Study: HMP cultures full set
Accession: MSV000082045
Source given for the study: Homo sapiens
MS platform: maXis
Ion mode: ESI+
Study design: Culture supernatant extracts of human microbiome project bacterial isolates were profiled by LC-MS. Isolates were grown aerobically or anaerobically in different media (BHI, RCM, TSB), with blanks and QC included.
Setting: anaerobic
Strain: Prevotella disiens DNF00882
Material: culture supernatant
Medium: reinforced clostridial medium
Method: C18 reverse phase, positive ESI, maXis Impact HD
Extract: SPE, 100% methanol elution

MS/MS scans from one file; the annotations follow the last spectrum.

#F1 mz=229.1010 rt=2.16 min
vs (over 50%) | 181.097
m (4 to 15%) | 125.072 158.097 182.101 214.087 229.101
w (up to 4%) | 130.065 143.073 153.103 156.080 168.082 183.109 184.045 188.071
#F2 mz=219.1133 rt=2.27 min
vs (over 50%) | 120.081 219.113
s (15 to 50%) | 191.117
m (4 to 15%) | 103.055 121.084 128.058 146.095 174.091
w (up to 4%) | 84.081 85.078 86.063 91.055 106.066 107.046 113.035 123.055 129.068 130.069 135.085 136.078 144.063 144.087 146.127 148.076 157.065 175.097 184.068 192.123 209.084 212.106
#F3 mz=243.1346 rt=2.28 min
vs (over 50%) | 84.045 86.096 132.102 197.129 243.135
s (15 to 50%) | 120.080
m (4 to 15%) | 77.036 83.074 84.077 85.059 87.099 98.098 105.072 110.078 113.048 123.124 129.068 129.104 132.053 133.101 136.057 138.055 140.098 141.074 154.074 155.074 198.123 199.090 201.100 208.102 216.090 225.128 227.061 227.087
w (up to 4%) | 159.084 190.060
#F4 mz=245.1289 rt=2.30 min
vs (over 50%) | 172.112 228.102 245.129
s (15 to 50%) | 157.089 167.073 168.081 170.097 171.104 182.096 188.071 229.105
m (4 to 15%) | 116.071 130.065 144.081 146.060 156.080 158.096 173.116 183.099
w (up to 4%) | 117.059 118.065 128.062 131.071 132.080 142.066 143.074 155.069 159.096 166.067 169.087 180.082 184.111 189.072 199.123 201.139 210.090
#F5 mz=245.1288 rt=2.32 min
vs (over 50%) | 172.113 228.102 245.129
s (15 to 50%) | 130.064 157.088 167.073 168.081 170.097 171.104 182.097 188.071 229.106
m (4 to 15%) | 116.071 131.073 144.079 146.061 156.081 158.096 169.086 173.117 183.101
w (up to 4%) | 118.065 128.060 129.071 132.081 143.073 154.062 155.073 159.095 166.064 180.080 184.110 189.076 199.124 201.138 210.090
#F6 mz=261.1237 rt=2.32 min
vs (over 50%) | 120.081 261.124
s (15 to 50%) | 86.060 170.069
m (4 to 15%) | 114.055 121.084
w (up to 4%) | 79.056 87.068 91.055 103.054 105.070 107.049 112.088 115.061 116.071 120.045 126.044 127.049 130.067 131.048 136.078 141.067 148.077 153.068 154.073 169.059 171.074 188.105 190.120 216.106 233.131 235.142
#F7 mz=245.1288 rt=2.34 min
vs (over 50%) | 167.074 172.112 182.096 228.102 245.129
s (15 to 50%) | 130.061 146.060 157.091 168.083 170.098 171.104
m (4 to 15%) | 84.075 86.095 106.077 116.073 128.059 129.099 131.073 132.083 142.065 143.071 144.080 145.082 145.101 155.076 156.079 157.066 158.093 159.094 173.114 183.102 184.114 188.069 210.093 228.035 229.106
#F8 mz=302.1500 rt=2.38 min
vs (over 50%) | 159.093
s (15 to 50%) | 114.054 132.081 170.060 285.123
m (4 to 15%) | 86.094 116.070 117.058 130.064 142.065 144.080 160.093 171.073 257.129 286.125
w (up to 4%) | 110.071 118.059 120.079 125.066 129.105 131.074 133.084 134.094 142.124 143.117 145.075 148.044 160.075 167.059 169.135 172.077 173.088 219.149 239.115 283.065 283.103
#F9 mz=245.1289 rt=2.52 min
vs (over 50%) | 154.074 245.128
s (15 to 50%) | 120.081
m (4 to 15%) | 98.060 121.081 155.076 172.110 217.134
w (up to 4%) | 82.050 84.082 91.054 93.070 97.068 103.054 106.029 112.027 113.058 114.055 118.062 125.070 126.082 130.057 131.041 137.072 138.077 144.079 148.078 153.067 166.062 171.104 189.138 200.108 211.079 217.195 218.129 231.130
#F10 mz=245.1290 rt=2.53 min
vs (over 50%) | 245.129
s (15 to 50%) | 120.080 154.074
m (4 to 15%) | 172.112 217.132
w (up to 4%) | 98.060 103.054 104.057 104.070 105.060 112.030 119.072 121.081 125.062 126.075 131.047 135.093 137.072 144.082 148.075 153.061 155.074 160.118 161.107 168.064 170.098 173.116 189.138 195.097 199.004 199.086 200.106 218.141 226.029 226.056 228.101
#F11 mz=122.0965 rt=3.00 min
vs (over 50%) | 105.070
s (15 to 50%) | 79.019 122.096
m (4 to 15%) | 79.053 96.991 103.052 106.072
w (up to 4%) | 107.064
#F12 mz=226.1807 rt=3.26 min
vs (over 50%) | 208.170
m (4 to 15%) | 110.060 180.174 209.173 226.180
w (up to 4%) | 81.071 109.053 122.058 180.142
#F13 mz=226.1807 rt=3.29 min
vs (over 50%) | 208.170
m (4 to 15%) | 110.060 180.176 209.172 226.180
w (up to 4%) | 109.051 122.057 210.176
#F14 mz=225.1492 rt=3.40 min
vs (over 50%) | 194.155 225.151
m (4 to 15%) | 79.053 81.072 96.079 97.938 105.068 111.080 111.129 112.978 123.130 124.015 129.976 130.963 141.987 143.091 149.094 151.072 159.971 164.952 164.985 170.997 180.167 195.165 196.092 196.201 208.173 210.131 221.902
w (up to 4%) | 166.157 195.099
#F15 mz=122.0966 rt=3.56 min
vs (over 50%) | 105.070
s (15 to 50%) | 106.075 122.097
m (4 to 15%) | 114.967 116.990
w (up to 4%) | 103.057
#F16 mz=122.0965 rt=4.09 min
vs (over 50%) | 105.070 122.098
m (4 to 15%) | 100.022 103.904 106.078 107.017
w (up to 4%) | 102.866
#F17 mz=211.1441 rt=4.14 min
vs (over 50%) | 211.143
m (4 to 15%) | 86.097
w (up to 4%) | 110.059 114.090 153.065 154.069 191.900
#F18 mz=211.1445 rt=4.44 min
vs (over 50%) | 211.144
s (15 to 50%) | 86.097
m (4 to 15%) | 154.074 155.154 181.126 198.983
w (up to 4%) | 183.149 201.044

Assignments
F1 (229.1010): Peaks explained: 181.097 C9H13N2O2+, 125.072 C6H9N2O+. Likely formula C10H16N2O2S ([M+H]+, ion C10H17N2O2S+). Class: Carboxylic acids and derivatives. Confidence 0.99.
Structure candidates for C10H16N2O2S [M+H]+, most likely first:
  38% cyclo(methionylpropyl), CSCCC1NC(=O)C2CCCN2C1=O
  62% something else
F2 (219.1133): Fragments: 191.117 C11H15N2O+, 103.055 C8H7+. Likely formula C12H14N2O2 ([M+H]+, ion C12H15N2O2+). Class: Carboxylic acids and derivatives. Confidence 0.97.
Structure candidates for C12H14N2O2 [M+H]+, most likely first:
  45% Cyclo(L-Phe-Ala), CC1NC(=O)C(Cc2ccccc2)NC1=O
  55% something else
F3 (243.1346): Ion formula C11H19N2O4+; adduct and structure open. Class: Carboxylic acids and derivatives.
Structure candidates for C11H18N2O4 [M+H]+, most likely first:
  22% Pyroglutamylleucine, CC(C)CC(NC(=O)C1CCC(=O)N1)C(=O)O
  6% CC(C)CC1NC(=O)C(CCC(=O)O)NC1=O
  3% PyroglutamylIsoleucine, CCC(C)C(NC(=O)C1CCC(=O)N1)C(=O)O
  69% something else
F4 (245.1289): Ion formula C14H17N2O2+; adduct and structure open.
F5 (245.1288): Ion formula C14H17N2O2+; adduct and structure open. Class: Harmala alkaloids.
F6 (261.1237): Level 3: C14H16N2O3 | [M+H]+ | cyclo(Phe-4-Hyp) or isomer | O=C1NC(Cc2ccccc2)C(=O)N2CC(O)CC12. (Organic acids and derivatives > Carboxylic acids and derivatives)
F7 (245.1288): Fragments: 182.096 C13H12N+, 172.112 C12H14N+. Likely formula C14H16N2O2 ([M+H]+, ion C14H17N2O2+). Confidence 0.95.
Structure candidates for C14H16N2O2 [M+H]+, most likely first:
  36% CC1(C)NC(C(=O)O)Cc2c1[nH]c1ccccc21
  18% CCC1NC(C(=O)O)Cc2c1[nH]c1ccccc21
  46% something else
F8 (302.1500): Fragments: 285.123 C16H17N2O3+, 170.060 C11H8NO+, 159.093 C10H11N2+, 132.081 C9H10N+. C16H19N3O3, [M+H]+: trp-pro or an isomer (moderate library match). NC(Cc1c[nH]c2ccccc12)C(=O)N1CCCC1C(=O)O. Belongs to Carboxylic acids and derivatives.
F9 (245.1289): Ion formula C14H17N2O2+; adduct and structure open.
F10 (245.1290): Fragment formulas: 217.132 C13H17N2O+, 172.112 C12H14N+, 170.098 C12H12N+. Ion formula C14H17N2O2+; adduct and structure open. Class: Carboxylic acids and derivatives. Confidence 1.00.
F11 (122.0965): Ion formula C8H12N+; adduct and structure open.
F12 (226.1807): Likely formula C13H23NO2 ([M+H]+, ion C13H24NO2+).
F13 (226.1807): Likely formula C13H23NO2 ([M+H]+, ion C13H24NO2+).
F14 (225.1492): Not annotated.
F15 (122.0966): Ion formula C8H12N+; adduct and structure open.
F16 (122.0965): Ion formula C8H12N+; adduct and structure open. Confidence 1.00.
F17 (211.1441): Likely formula C11H18N2O2 ([M+H]+, ion C11H19N2O2+).
Structure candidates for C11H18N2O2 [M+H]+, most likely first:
  27% Cyclo(proline-leucine), CC(C)CC1NC(=O)C2CCCN2C1=O
  73% something else
F18 (211.1445): Main product ions: 183.149 C10H19N2O+, 155.154 C9H19N2+, 86.097 C5H12N+. Likely formula C11H18N2O2 ([M+H]+, ion C11H19N2O2+). Confidence 0.95.
Structure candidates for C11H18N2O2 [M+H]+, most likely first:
  25% Cyclo(proline-leucine), CC(C)CC1NC(=O)C2CCCN2C1=O
  75% something else
